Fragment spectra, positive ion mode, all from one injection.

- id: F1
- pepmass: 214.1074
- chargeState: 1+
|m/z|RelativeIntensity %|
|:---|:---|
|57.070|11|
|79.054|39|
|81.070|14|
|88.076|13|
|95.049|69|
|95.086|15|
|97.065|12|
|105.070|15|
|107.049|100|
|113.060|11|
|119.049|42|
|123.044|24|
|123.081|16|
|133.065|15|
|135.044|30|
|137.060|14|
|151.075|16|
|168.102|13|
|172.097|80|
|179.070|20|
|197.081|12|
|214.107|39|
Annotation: Fragment formulas: 172.097 C8H14NO3+, 107.049 C7H7O+. The ion is C10H16NO4+. Confidence 1.00. tR 128 s.

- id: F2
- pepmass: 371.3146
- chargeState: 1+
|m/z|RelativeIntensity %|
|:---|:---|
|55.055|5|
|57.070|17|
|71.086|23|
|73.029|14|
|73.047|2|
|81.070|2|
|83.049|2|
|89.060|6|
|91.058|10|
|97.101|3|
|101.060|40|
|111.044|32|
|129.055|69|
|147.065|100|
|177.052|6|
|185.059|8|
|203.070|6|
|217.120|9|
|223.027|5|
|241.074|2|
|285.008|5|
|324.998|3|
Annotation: Formula C22H42O4, ion [M+H]+. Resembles Di(2-ethylhexyl) adipate (CCCCC(CC)COC(=O)CCCCC(=O)OCC(CC)CCCC) but not peak for peak; possibly an isomer. Belongs to Fatty Acyls. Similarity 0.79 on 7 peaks. tR 113 s.

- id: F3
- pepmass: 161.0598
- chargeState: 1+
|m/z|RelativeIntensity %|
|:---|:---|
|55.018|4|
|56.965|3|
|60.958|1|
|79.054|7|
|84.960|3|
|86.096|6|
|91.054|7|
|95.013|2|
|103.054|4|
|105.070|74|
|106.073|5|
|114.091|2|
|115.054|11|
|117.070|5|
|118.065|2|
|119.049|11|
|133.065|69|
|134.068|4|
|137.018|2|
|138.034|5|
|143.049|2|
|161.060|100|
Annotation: Fragments: 133.065 C9H9O+, 119.049 C8H7O+, 105.070 C8H9+. The ion is C10H9O2+. Confidence 1.00. tR 119 s.

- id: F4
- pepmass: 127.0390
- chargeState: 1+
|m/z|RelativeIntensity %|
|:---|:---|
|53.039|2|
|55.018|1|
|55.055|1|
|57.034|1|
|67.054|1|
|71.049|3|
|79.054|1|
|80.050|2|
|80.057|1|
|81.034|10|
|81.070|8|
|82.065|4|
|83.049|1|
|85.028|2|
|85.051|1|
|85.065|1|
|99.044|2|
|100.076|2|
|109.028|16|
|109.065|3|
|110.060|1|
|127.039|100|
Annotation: The ion is C6H7O3+. Confidence 1.00. tR 126 s.

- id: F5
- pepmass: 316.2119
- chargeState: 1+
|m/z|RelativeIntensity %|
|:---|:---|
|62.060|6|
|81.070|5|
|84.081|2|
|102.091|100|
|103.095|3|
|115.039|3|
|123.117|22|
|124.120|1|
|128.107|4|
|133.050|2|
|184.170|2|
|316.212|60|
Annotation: C16H30NO5+; most likely C16H29NO5 as [M+H]+. No structure assigned. Class: Fatty Acyls. Confidence 0.92. tR 119 s.
Candidates for C16H29NO5 [M+H]+, with the chance of each: COC(=O)CCC(=O)OCCN1C(C)(C)CC(O)CC1(C)C 0.11; CC1(C)CC(OC(=O)CCCC(=O)O)CC(C)(C)N1CCO (in silico) 0.03; COC(=O)CCC(=O)OC1CC(C)(C)N(CCO)C(C)(C)C1 (in silico) 0.03; none of these 0.83

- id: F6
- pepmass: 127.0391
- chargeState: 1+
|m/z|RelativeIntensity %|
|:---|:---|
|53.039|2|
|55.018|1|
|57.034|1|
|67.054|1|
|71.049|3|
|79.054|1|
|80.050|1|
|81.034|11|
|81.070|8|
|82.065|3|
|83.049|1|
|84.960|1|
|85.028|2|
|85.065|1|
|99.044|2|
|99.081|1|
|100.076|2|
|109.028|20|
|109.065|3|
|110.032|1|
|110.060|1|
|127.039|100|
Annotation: The ion is C6H7O3+. Confidence 1.00. tR 115 s.

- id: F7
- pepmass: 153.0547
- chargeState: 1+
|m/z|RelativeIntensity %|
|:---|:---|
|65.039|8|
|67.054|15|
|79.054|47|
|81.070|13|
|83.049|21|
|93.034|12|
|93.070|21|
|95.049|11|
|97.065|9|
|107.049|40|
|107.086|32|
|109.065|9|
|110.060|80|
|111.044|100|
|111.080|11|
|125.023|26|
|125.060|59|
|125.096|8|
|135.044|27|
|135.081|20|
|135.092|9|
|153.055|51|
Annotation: Peaks explained: 135.044 C8H7O2+, 125.060 C7H9O2+, 125.023 C6H5O3+, 111.044 C6H7O2+, 107.049 C7H7O+, 79.054 C6H7+. The ion is C8H9O3+. Confidence 1.00. tR 111 s.

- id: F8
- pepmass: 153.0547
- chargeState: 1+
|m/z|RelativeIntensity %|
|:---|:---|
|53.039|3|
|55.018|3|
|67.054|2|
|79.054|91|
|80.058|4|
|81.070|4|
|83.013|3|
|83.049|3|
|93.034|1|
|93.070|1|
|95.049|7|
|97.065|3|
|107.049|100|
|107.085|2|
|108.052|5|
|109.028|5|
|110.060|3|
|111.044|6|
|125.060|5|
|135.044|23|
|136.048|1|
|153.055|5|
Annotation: The ion is C8H9O3+. Confidence 1.00. tR 122 s.

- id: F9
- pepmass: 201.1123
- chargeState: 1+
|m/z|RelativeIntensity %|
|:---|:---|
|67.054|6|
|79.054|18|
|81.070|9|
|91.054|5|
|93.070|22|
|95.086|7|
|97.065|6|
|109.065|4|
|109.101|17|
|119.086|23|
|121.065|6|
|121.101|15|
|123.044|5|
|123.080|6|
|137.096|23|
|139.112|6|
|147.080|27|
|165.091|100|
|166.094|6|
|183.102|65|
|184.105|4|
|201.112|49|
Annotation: Peaks explained: 183.102 C10H15O3+, 165.091 C10H13O2+. C10H17O4+; most likely C10H16O4 as [M+H]+. No structure assigned. Confidence 0.92. tR 102 s.

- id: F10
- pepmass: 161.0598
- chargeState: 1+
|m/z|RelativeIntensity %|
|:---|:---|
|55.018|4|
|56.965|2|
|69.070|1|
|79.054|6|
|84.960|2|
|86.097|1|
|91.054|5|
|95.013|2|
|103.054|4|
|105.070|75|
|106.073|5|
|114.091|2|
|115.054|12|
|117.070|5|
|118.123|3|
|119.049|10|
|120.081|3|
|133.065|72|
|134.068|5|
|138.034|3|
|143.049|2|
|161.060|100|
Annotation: The ion is C10H9O2+. Confidence 1.00. tR 129 s.

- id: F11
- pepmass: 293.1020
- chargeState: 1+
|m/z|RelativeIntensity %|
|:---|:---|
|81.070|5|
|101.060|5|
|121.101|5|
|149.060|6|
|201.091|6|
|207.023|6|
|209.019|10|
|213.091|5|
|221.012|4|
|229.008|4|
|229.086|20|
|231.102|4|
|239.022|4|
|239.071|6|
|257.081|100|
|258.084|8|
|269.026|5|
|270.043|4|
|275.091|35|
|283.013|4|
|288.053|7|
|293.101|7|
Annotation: Fragment formulas: 275.091 C15H15O5+, 257.081 C15H13O4+, 229.086 C14H13O3+, 201.091 C13H13O2+. C15H16O6, [M+H]+: Altenuene or an isomer (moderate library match). COc1cc(O)c2c(c1)C1=CC(O)C(O)CC1(C)OC2=O. Compound class: Organoheterocyclic compounds / Benzopyrans. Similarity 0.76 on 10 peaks. tR 105 s.

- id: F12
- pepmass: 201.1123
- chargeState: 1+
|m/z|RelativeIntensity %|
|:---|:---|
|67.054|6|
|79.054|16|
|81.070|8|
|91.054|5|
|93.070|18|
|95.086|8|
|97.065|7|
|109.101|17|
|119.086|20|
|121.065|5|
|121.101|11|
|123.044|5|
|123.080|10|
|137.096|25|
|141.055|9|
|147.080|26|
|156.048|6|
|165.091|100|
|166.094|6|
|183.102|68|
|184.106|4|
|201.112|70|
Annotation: Peaks explained: 183.102 C10H15O3+, 165.091 C10H13O2+, 147.080 C10H11O+, 137.096 C9H13O+. C10H17O4+; most likely C10H16O4 as [M+H]+. No structure assigned. Confidence 0.92. tR 117 s.

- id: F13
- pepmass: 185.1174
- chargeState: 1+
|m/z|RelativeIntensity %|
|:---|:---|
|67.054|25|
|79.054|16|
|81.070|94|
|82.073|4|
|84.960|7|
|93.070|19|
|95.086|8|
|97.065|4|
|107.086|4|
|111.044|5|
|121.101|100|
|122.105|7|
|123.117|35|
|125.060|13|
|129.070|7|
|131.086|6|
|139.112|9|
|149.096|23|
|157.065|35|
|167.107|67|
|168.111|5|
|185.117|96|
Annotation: C10H17O3+; most likely C10H16O3 as [M+H]+. No structure assigned. Confidence 0.94. tR 114 s.

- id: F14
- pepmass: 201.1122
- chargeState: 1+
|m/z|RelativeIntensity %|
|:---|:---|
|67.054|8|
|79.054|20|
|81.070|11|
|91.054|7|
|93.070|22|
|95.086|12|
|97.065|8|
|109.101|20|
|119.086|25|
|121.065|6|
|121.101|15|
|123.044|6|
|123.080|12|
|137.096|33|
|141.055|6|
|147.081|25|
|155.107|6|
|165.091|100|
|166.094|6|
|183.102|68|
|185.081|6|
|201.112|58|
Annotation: C10H17O4+; most likely C10H16O4 as [M+H]+. No structure assigned. Confidence 0.92. tR 127 s.

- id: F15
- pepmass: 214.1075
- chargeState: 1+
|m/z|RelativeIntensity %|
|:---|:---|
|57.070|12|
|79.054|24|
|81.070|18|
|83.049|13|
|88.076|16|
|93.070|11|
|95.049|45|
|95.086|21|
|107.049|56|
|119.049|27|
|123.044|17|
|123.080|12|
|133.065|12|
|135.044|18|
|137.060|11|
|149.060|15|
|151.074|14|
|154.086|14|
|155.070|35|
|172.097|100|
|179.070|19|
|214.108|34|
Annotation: The ion is C10H16NO4+. Confidence 1.00. tR 117 s.

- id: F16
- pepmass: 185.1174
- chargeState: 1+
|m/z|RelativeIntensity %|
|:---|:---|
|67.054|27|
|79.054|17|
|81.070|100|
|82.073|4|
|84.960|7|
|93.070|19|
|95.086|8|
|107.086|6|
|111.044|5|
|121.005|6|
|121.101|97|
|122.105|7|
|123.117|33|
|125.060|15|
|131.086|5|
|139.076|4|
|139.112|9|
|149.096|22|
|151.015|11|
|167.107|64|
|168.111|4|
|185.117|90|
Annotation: Assigned ions: 167.107 C10H15O2+, 149.096 C10H13O+, 123.117 C9H15+, 121.101 C9H13+, 81.070 C6H9+, 67.054 C5H7+. C10H17O3+; most likely C10H16O3 as [M+H]+. No structure assigned. Confidence 0.94. tR 103 s.

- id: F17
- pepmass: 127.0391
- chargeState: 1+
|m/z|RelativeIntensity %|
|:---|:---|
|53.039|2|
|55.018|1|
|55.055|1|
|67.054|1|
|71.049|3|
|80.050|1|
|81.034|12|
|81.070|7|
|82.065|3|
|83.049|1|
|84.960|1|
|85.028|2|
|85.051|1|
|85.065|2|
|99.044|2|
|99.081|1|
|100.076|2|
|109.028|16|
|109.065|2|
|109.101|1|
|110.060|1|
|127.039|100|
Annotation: The ion is C6H7O3+. Confidence 1.00. tR 104 s.

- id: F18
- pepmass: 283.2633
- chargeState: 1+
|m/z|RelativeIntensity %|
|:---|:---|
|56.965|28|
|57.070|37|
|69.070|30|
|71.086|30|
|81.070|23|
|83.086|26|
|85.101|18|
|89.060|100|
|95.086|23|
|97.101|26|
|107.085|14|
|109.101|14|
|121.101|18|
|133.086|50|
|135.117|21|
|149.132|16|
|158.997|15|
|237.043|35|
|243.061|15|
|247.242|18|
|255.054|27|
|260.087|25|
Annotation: The ion is C18H35O2+. Confidence 1.00. tR 97 s.

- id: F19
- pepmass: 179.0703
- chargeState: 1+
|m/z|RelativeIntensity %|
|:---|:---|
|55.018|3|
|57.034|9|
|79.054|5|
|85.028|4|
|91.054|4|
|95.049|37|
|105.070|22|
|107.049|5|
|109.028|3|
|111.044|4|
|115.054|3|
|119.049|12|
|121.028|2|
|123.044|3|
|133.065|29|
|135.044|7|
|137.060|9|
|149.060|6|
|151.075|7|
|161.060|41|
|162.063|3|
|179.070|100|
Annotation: Fragment formulas: 161.060 C10H9O2+, 133.065 C9H9O+, 119.049 C8H7O+, 105.070 C8H9+, 95.049 C6H7O+, 57.034 C3H5O+. The ion is C10H11O3+. Confidence 1.00. tR 126 s.

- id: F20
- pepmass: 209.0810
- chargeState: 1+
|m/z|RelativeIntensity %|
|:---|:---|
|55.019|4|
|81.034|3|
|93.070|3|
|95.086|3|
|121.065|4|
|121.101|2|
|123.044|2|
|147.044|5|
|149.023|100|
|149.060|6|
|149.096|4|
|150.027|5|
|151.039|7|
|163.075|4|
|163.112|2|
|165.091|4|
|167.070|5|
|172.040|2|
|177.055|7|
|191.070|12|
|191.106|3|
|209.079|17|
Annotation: The ion is C11H13O4+. Confidence 1.00. tR 103 s.

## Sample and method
Instrument: Q Exactive
Run type: pooled QC
Method: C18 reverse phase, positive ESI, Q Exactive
Data set: Chemical and Genetic Fungal Diversity
Repository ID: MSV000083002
